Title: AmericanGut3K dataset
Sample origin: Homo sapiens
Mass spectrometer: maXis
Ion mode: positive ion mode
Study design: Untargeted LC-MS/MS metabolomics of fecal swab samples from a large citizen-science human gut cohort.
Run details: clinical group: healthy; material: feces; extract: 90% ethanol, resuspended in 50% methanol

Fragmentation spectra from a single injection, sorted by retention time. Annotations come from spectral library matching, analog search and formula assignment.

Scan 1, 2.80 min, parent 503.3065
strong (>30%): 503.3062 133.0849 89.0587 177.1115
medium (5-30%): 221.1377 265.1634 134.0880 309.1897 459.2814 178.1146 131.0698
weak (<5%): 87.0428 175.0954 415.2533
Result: Putatively undecaethylene glycol (C22H46O12, [M+H]+): OCCOCCOCCOCCOCCOCCOCCOCCOCCOCCOCCO No standard was run, so an isomer is possible. Belongs to Organic oxygen compounds > Organooxygen compounds.
Peak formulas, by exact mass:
  503.3062 = C22H47O12+ precursor
  459.2814 = C20H43O11+ loss of C2H4O
  265.1634 = C12H25O6+ (piece *CCOCCOCCOCCOCCOCCO)
  221.1377 = C10H21O5+ (piece *CCOCCOCCOCCOCCO)
  175.0954 = C8H15O4+
  133.0849 = C6H13O3+ (piece *CCOCCOCCO)
  131.0698 = C6H11O3+
  89.0587 = C4H9O2+ (piece *CCOCCO)
  87.0428 = C4H7O2+

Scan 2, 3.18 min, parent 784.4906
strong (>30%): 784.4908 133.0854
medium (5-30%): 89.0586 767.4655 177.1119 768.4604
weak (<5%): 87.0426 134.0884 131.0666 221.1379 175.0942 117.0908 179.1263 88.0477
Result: Ion formula C34H74NO18+; adduct and structure open. Class: Organooxygen compounds.
Peak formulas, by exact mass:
  784.4908 = C34H74NO18+ precursor
  768.4604 = C33H70NO18+ loss of CH4
  767.4655 = C34H71O18+ loss of NH3
  221.1379 = C10H21O5+
  179.1263 = C8H19O4+
  133.0854 = C6H13O3+
  117.0908 = C6H13O2+
  89.0586 = C4H9O2+

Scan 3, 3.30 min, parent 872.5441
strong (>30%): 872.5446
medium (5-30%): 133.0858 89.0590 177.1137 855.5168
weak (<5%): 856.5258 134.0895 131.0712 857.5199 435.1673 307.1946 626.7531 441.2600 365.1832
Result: Ion formula C38H82NO20+; adduct and structure open. Class: Organooxygen compounds.
Peak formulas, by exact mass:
  872.5446 = C38H82NO20+ precursor
  855.5168 = C38H79O20+ loss of NH3
  441.2600 = C27H37O5+
  133.0858 = C6H13O3+
  89.0590 = C4H9O2+

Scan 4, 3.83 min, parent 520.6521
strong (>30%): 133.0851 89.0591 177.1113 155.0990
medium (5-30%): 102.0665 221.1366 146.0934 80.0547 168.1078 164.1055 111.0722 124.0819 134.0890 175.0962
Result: No confident match or formula.

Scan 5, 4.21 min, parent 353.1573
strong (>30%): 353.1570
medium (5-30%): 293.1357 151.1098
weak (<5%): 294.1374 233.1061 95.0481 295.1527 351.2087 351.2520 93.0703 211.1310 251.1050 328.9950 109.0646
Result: Ion formula C16H26NaO7+; adduct and structure open.
Ranked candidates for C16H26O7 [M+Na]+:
  C=CCC1OC(CC(COC(C)=O)OC(C)=O)C(O)C(C)C1O, p=0.04
  CC(=O)OCC1OC(C)C(OC(C)=O)C(OC(C)=O)C(C)C1C, p=0.04
  CC(=O)OCC1OC(C(C)C)C(C)C(OC(C)=O)C1OC(C)=O, p=0.03
  other, p=0.89
Peak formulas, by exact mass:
  353.1570 = C16H26NaO7+ precursor
  293.1357 = C14H22NaO5+ loss of C2H4O2
  211.1310 = C10H20NaO3+
  151.1098 = C8H16NaO+
  109.0646 = C7H9O+
  95.0481 = C6H7O+
  93.0703 = C7H9+

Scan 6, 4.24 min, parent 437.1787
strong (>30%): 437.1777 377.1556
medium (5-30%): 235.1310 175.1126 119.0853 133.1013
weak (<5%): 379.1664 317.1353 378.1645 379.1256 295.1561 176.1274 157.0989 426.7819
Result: Likely formula C20H30O9 ([M+Na]+, ion C20H30NaO9+). Class: Carboxylic acids and derivatives.
Ranked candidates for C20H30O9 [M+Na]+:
  C=C(CCOC(C)=O)CC1CC(OC(C)=O)C(OC(C)=O)C(CCOC(C)=O)O1, p=0.11
  CC(=O)OC(C)CC(CC(CC1CC2CC(CC(=O)O2)O1)OC(C)=O)OC(C)=O (in silico), p=0.09
  CC(=O)OC(C)CC(CC(CC1CC(OC(C)=O)C=CO1)OC(C)=O)OC(C)=O (in silico), p=0.05
  C=CC(CC(COC(C)=O)OC(C)=O)OC(C=C)CC(COC(C)=O)OC(C)=O, p=0.04
  other, p=0.71
Peak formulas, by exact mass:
  437.1777 = C20H30NaO9+ precursor
  377.1556 = C18H26NaO7+ loss of C2H4O2
  317.1353 = C16H22NaO5+
  133.1013 = C10H13+
  119.0853 = C9H11+

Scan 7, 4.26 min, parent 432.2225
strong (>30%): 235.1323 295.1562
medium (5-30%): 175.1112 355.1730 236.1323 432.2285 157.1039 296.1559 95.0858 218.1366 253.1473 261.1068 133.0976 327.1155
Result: Ion formula C20H34NO9+; adduct and structure open. Class: Carboxylic acids and derivatives.
Peak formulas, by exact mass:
  355.1730 = C18H27O7+ loss of C2H7NO2
  295.1562 = C19H21NO2+•
  235.1323 = C14H19O3+
  175.1112 = C12H15O+
  95.0858 = C7H11+

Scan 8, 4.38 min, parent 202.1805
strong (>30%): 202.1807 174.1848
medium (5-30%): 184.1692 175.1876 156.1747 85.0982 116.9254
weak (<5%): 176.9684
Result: Likely formula C11H23NO2 ([M+H]+, ion C11H24NO2+).
Ranked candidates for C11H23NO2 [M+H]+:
  CCCCCCCCN(C=O)CCO (in silico), p=0.18
  other, p=0.82
Peak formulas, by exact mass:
  202.1807 = C11H24NO2+ precursor
  184.1692 = C11H22NO+ loss of H2O
  174.1848 = C10H24NO+ loss of CO
  156.1747 = C10H22N+ loss of CH2O2

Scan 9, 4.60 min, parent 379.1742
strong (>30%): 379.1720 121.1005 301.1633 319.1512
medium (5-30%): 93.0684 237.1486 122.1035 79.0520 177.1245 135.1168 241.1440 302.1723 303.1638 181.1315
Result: Likely formula C18H28O7 ([M+Na]+, ion C18H28NaO7+). Class: Carboxylic acids and derivatives.
Peak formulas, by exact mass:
  379.1720 = C18H28NaO7+ precursor
  319.1512 = C16H24NaO5+ loss of C2H4O2
  241.1440 = C13H21O4+
  237.1486 = C14H21O3+
  135.1168 = C10H15+
  121.1005 = C9H13+

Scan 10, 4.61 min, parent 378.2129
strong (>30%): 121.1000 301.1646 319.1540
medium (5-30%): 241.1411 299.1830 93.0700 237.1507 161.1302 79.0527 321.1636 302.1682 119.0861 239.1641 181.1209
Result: Likely formula C17H28O8 ([M+NH4]+, ion C17H32NO8+). Class: Carboxylic acids and derivatives.
Ranked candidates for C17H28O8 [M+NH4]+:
  [5-acetyloxy-3,3-bis(2-acetyloxyethyl)pentyl] acetate, CC(=O)OCCC(CCOC(C)=O)(CCOC(C)=O)CCOC(C)=O, p=0.14
  4,6,8-triacetyloxynonan-2-yl acetate, CC(=O)OC(C)CC(CC(CC(C)OC(C)=O)OC(C)=O)OC(C)=O, p=0.11
  [(2R,3R,4R,5S)-3,4,5-triacetyloxynonan-2-yl] acetate, CCCCC(OC(C)=O)C(OC(C)=O)C(OC(C)=O)C(C)OC(C)=O, p=0.06
  CC(=O)OCC(CCCCCC(COC(C)=O)OC(C)=O)OC(C)=O (in silico), p=0.03
  other, p=0.66
Peak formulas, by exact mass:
  301.1646 = C15H25O6+ loss of C2H7NO2
  299.1830 = C16H27O5+ loss of CH5NO3
  239.1641 = C14H23O3+
  181.1209 = C11H17O2+
  121.1000 = C9H13+
  119.0861 = C9H11+
  93.0700 = C7H9+

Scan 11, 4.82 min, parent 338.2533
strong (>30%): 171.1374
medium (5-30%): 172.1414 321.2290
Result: Ion formula C16H36NO6+; adduct and structure open. This ion alone may not settle the call.
Peak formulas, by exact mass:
  171.1374 = C10H19O2+

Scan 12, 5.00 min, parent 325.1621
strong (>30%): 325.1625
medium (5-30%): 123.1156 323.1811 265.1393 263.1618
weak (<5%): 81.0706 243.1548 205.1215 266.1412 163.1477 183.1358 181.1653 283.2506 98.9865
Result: Likely formula C15H26O6 ([M+Na]+, ion C15H26NaO6+).
Ranked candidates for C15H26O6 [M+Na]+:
  2,2-bis(acetyloxymethyl)heptyl acetate, CCCCCC(COC(C)=O)(COC(C)=O)COC(C)=O, p=0.08
  (3,6-diacetyloxy-2,4-dimethylheptyl) acetate, CC(=O)OCC(C)C(OC(C)=O)C(C)CC(C)OC(C)=O, p=0.08
  other, p=0.84
Peak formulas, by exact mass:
  325.1625 = C15H26NaO6+ precursor
  265.1393 = C13H22NaO4+ loss of C2H4O2
  263.1618 = C14H24NaO3+ loss of CH2O3
  243.1548 = C11H24NaO4+ loss of C4H2O2
  205.1215 = C13H17O2+
  183.1358 = C9H20NaO2+
  163.1477 = C12H19+
  123.1156 = C9H15+
  81.0706 = C6H9+
